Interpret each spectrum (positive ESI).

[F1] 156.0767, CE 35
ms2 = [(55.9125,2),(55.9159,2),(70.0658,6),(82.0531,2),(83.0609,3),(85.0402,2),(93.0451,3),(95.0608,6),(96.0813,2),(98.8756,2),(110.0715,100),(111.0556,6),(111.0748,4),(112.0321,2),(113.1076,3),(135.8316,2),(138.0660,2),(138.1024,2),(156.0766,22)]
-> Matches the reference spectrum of histidine. Formula C6H9N3O2, ion [M+H]+, structure NC(Cc1c[nH]cn1)C(=O)O. (Organic acids and derivatives / Carboxylic acids and derivatives). tR 406 s.
Peaks: 83.0609: C4H7N2+ (*Cc1c[nH]cn1) | 93.0451: C5H5N2+ (CH5NO2 lost) | 95.0608: C5H7N2+ (CH3NO2 lost) | 110.0715: C5H8N3+ histidine immonium | 156.0766: precursor

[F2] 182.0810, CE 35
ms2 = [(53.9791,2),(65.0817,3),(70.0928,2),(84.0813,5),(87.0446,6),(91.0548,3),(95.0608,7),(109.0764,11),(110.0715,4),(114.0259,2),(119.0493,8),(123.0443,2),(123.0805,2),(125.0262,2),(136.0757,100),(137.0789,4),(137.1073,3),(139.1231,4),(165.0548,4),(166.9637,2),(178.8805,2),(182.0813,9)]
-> Ion C9H12NO3+, likely [M+H]+ of C9H11NO3; structure open. Class: Carboxylic acids and derivatives. Confidence 0.97. tR 407 s.
Candidates for C9H11NO3 [M+H]+, with the chance of each: 9% o-Tyrosine, NC(Cc1ccccc1O)C(=O)O | 7% Tyrosine, NC(Cc1ccc(O)cc1)C(=O)O | 84% none of these
Peaks: 84.0813: C5H10N+ (C4H2O3 lost) | 87.0446: C4H7O2+ (C5H5NO lost) | 119.0493: C8H7O+ (CH5NO2 lost) | 136.0757: C8H10NO+ (CH2O2 lost) | 165.0548: C9H9O3+ (NH3 lost) | 182.0813: precursor

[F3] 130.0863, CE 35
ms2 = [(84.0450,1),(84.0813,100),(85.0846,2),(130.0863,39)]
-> The ion is C6H12NO2+. Class: Carboxylic acids and derivatives. Possibly formed in the source. Confidence 1.00. tR 421 s.
Peaks: 84.0813: C5H10N+ (CH2O2 lost) | 130.0863: precursor

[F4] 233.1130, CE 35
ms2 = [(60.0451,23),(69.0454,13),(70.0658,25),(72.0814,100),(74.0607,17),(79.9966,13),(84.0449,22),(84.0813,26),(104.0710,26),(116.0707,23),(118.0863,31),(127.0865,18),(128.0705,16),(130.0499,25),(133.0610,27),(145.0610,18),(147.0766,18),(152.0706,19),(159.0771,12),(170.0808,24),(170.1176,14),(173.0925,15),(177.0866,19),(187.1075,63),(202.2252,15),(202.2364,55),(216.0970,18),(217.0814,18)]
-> Ion C9H17N2O5+, likely [M+H]+ of C9H16N2O5; structure open. Confidence 0.96. tR 423 s.
Peaks: 60.0451: C2H6NO+ | 69.0454: C3H5N2+ | 70.0658: C4H8N+ | 72.0814: C4H10N+ | 74.0607: C3H8NO+ | 84.0449: C4H6NO+ | 84.0813: C5H10N+ | 104.0710: C4H10NO2+ | 116.0707: C5H10NO2+ | 118.0863: C5H12NO2+ | 127.0865: C6H11N2O+ | 128.0705: C6H10NO2+ | 130.0499: C5H8NO3+ | 133.0610: C4H9N2O3+ | 145.0610: C5H9N2O3+ (C4H8O2 lost) | 147.0766: C5H11N2O3+ (C4H6O2 lost) | 152.0706: C8H10NO2+ (CH7NO3 lost) | 159.0771: C6H11N2O3+ (C3H6O2 lost) | 170.0808: C8H12NO3+ (CH5NO2 lost) | 173.0925: C7H13N2O3+ (C2H4O2 lost) | 177.0866: C6H13N2O4+ (C3H4O lost) | 187.1075: C8H15N2O3+ (CH2O2 lost)

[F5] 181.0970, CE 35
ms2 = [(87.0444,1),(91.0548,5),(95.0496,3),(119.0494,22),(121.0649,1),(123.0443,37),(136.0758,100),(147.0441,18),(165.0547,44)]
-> The ion is C9H13N2O2+. Confidence 1.00. tR 451 s.
Peaks: 91.0548: C7H7+ (C2H6N2O2 lost) | 119.0494: C8H7O+ (CH6N2O lost) | 123.0443: C7H7O2+ (C2H6N2 lost) | 136.0758: C8H10NO+ (CH3NO lost)

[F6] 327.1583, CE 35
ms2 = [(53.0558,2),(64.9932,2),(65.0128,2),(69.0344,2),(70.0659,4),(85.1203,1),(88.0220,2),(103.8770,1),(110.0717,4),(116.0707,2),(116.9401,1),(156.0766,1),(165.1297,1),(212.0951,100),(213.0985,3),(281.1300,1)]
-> No confident match or formula. tR 452 s.

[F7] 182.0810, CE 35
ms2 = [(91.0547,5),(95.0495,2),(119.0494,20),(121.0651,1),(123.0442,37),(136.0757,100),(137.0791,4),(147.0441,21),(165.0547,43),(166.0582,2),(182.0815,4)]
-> [M+H]+, C9H11NO3, NC(Cc1ccc(O)cc1)C(=O)O, Tyrosine [level 2]. tR 454 s.
Peaks: 91.0547: C7H7+ (C2H5NO3 lost) | 95.0495: C6H7O+ (C3H5NO2 lost) | 119.0494: C8H7O+ (CH5NO2 lost) | 121.0651: C8H9O+ (CH3NO2 lost) | 123.0442: C7H7O2+ (C2H5NO lost) | 136.0757: C8H10NO+ (CH2O2 lost) | 147.0441: C9H7O2+ (H2O + NH3 lost) | 165.0547: C9H9O3+ (NH3 lost) | 182.0815: precursor

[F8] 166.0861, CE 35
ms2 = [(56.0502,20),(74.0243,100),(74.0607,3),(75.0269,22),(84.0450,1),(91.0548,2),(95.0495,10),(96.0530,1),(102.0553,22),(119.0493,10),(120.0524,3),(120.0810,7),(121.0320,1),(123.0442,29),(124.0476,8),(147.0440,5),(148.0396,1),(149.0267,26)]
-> The ion is C9H12NO2+. Possibly formed in the source. Confidence 1.00. tR 459 s.
Peaks: 56.0502: C3H6N+ | 74.0243: C2H4NO2+ (C7H8 lost) | 95.0495: C6H7O+ (C3H5NO lost) | 102.0553: C4H8NO2+ (C5H4 lost) | 119.0493: C8H7O+ (CH5NO lost) | 120.0810: C8H10N+ (CH2O2 lost) | 123.0442: C7H7O2+ (C2H5N lost)

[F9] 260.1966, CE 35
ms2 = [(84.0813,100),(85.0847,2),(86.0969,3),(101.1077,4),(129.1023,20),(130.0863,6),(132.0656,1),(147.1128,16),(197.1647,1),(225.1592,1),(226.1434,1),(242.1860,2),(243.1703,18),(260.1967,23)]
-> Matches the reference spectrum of H-Lys-Leu-OH. Formula C12H25N3O3, ion [M+H]+, structure C(CN)CCC(N)C(=O)NC(CC(C)C)C(=O)O. Isomers are not excluded. tR 462 s.
Peaks: 84.0813: C5H10N+ | 86.0969: C5H12N+ | 101.1077: C5H13N2+ | 129.1023: C6H13N2O+ | 130.0863: C6H12NO2+ | 147.1128: C6H15N2O2+ | 197.1647: C11H21N2O+ (CH5NO2 lost) | 242.1860: C12H24N3O2+ (H2O lost) | 243.1703: C12H23N2O3+ (NH3 lost) | 260.1967: precursor

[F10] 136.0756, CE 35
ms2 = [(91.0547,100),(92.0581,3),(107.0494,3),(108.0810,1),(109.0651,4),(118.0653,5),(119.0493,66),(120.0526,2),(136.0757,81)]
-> The ion is C8H10NO+. Possibly formed in the source. Confidence 1.00. tR 463 s.
Peaks: 91.0547: C7H7+ (CH3NO lost) | 118.0653: C8H8N+ (H2O lost) | 119.0493: C8H7O+ (NH3 lost) | 136.0757: precursor

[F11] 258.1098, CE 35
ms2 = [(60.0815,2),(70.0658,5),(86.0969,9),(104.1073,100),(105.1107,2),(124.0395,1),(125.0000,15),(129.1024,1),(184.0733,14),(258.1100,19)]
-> [M]+, C8H21NO6P, C[N+](C)(C)CCOP(=O)(O)OCC(O)CO, Glycero-3-phosphocholine [level 2]. Belongs to Lipids and lipid-like molecules / Glycerophospholipids. tR 464 s.
Peaks: 60.0815: C3H10N+ | 86.0969: C5H12N+ | 104.1073: C5H14NO+ | 125.0000: C2H6O4P+ | 184.0733: C5H15NO4P+ (C3H6O2 lost) | 258.1100: precursor

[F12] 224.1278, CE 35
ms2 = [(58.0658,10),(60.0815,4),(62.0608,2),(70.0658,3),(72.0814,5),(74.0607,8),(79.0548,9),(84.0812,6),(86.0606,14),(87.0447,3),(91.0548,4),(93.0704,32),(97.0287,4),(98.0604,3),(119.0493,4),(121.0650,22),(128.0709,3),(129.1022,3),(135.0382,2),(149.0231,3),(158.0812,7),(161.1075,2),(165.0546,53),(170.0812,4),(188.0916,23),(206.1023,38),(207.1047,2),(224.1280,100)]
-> The ion is C12H18NO3+. Confidence 0.99. tR 495 s.
Peaks: 58.0658: C3H8N+ | 60.0815: C3H10N+ | 62.0608: C2H8NO+ | 70.0658: C4H8N+ | 72.0814: C4H10N+ | 74.0607: C3H8NO+ | 79.0548: C6H7+ | 84.0812: C5H10N+ | 86.0606: C4H8NO+ | 87.0447: C4H7O2+ | 91.0548: C7H7+ | 93.0704: C7H9+ | 97.0287: C5H5O2+ | 98.0604: C5H8NO+ | 119.0493: C8H7O+ | 121.0650: C8H9O+ | 128.0709: C6H10NO2+ (C6H8O lost) | 158.0812: C7H12NO3+ (C5H6 lost) | 165.0546: C9H9O3+ (C3H9N lost) | 170.0812: C8H12NO3+ (C4H6 lost) | 224.1280: precursor

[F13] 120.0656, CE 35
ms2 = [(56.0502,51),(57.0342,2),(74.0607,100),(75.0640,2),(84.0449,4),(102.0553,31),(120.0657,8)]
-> The ion is C4H10NO3+. Confidence 1.00. tR 517 s.
Peaks: 56.0502: C3H6N+ (CH2O2 + H2O lost) | 74.0607: C3H8NO+ (CH2O2 lost) | 84.0449: C4H6NO+ (2 H2O lost) | 102.0553: C4H8NO2+ (H2O lost) | 120.0657: precursor

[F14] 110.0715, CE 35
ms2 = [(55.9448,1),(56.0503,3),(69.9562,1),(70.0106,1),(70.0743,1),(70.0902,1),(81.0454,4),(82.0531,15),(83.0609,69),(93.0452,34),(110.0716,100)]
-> Ion C5H8N3+, likely [M+H]+ of C5H7N3; structure open. Confidence 0.91. tR 541 s.
Candidates for C5H7N3 [M+H]+, with the chance of each: 7% 2-(1H-imidazol-5-yl)ethenamine, NC=Cc1cnc[nH]1 | 4% 3,4-diaminopyridine, N=c1cc[nH]cc1N | 89% none of these
Peaks: 56.0503: C3H6N+ (C2H2N2 lost) | 81.0454: C4H5N2+ (CH3N lost) | 83.0609: C4H7N2+ (HCN lost) | 93.0452: C5H5N2+ (NH3 lost) | 110.0716: precursor

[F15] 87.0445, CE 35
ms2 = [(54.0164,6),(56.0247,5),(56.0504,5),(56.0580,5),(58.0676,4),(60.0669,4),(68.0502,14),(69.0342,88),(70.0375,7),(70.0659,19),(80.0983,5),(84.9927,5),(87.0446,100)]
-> Not annotated. tR 553 s.

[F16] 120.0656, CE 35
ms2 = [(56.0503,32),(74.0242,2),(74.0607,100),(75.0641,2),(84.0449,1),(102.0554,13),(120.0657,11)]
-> Ion C4H10NO3+, likely [M+H]+ of C4H9NO3; structure open. Confidence 1.00. tR 558 s.
Candidates for C4H9NO3 [M+H]+, with the chance of each: 16% threonine, CC(O)C(N)C(=O)O | 84% none of these
Peaks: 56.0503: C3H6N+ (CH2O2 + H2O lost) | 74.0607: C3H8NO+ (CH2O2 lost) | 102.0554: C4H8NO2+ (H2O lost) | 120.0657: precursor

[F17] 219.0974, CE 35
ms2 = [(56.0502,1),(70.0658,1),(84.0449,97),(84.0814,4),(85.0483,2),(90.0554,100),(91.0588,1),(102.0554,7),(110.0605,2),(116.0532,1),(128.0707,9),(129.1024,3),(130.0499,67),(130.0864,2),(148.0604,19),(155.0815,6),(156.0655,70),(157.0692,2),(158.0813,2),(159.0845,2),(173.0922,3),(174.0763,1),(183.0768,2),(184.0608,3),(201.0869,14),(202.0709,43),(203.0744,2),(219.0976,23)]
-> The ion is C8H15N2O5+. Class: Carboxylic acids and derivatives. Confidence 1.00. tR 562 s.
Peaks: 84.0449: C4H6NO+ | 84.0814: C5H10N+ | 90.0554: C3H8NO2+ | 102.0554: C4H8NO2+ | 128.0707: C6H10NO2+ (C2H5NO3 lost) | 130.0499: C5H8NO3+ (C3H7NO2 lost) | 148.0604: C5H10NO4+ (C3H5NO lost) | 155.0815: C7H11N2O2+ (CH2O2 + H2O lost) | 156.0655: C7H10NO3+ (CH5NO2 lost) | 201.0869: C8H13N2O4+ (H2O lost) | 202.0709: C8H12NO5+ (NH3 lost) | 219.0976: precursor

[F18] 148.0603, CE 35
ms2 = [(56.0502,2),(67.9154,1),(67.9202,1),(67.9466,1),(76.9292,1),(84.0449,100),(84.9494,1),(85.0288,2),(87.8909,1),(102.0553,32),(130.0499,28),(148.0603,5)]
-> Level 2: glutamic acid | C5H9NO4 | [M+H]+ | NC(CCC(=O)O)C(=O)O. tR 575 s.
Peaks: 56.0502: C3H6N+ (C2H4O4 lost) | 84.0449: C4H6NO+ (CH2O2 + H2O lost) | 85.0288: C4H5O2+ (CH5NO2 lost) | 102.0553: C4H8NO2+ (CH2O2 lost) | 130.0499: C5H8NO3+ (H2O lost) | 148.0603: precursor

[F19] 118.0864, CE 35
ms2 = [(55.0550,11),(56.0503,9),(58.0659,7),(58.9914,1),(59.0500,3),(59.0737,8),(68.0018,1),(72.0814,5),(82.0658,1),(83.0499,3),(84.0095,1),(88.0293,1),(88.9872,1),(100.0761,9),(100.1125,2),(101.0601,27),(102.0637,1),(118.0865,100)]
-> [M+H]+ of C5H11NO2. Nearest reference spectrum 5-aminopentanoate, NCCCCC(=O)O; the fit is partial, so an isomer is as likely. Ambiguous: 3-Amino-2,2-dimethylpropanoic acid (CC(C)(CN)C(=O)O) fits too. Class: Organic acids and derivatives > Carboxylic acids and derivatives. tR 595 s.
Peaks: 55.0550: C4H7+ (CH5NO2 lost) | 56.0503: C3H6N+ (C2H6O2 lost) | 58.0659: C3H8N+ (C2H4O2 lost) | 59.0500: C3H7O+ (C2H5NO lost) | 72.0814: C4H10N+ (CH2O2 lost) | 82.0658: C5H8N+ (2 H2O lost) | 83.0499: C5H7O+ (H2O + NH3 lost) | 100.0761: C5H10NO+ (H2O lost) | 101.0601: C5H9O2+ (NH3 lost) | 118.0865: precursor

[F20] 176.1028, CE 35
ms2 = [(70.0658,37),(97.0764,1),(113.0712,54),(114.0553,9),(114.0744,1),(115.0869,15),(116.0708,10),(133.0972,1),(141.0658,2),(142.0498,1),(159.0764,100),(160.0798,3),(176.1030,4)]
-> Citrulline, C6H13N3O3, [M+H]+, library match (level 2). SMILES NC(=O)NCCCC(N)C(=O)O. Compound class: Organic acids and derivatives > Carboxylic acids and derivatives. tR 608 s.
Peaks: 70.0658: C4H8N+ | 97.0764: C5H9N2+ (CH5NO3 lost) | 113.0712: C5H9N2O+ (CH5NO2 lost) | 114.0553: C5H8NO2+ (CH6N2O lost) | 115.0869: C5H11N2O+ (CH3NO2 lost) | 116.0708: C5H10NO2+ (*CCCC(N)C(=O)O) | 133.0972: C5H13N2O2+ (HNCO lost) | 141.0658: C6H9N2O2+ (H2O + NH3 lost) | 159.0764: C6H11N2O3+ (NH3 lost) | 176.1030: precursor

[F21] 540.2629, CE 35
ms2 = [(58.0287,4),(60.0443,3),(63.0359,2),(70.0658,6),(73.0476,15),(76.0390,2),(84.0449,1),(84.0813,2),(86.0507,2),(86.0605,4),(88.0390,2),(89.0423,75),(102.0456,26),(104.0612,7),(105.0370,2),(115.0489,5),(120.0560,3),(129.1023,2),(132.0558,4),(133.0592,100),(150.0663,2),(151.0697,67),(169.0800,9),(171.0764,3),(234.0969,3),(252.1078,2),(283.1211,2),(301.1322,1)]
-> Unknown. tR 634 s.

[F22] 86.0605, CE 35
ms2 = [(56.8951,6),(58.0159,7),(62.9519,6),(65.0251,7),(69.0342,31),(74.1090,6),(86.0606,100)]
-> Not annotated. tR 687 s.

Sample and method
Species: Bacteroides thetaiotaomicron
Instrument: Thermo Q-Exactive HF
Sample metadata: method: HILIC-HRMS; strain: ATCC 29148; treatment: 13C-labelled inulin tracer; time: 24 h; material: microbial cells
Data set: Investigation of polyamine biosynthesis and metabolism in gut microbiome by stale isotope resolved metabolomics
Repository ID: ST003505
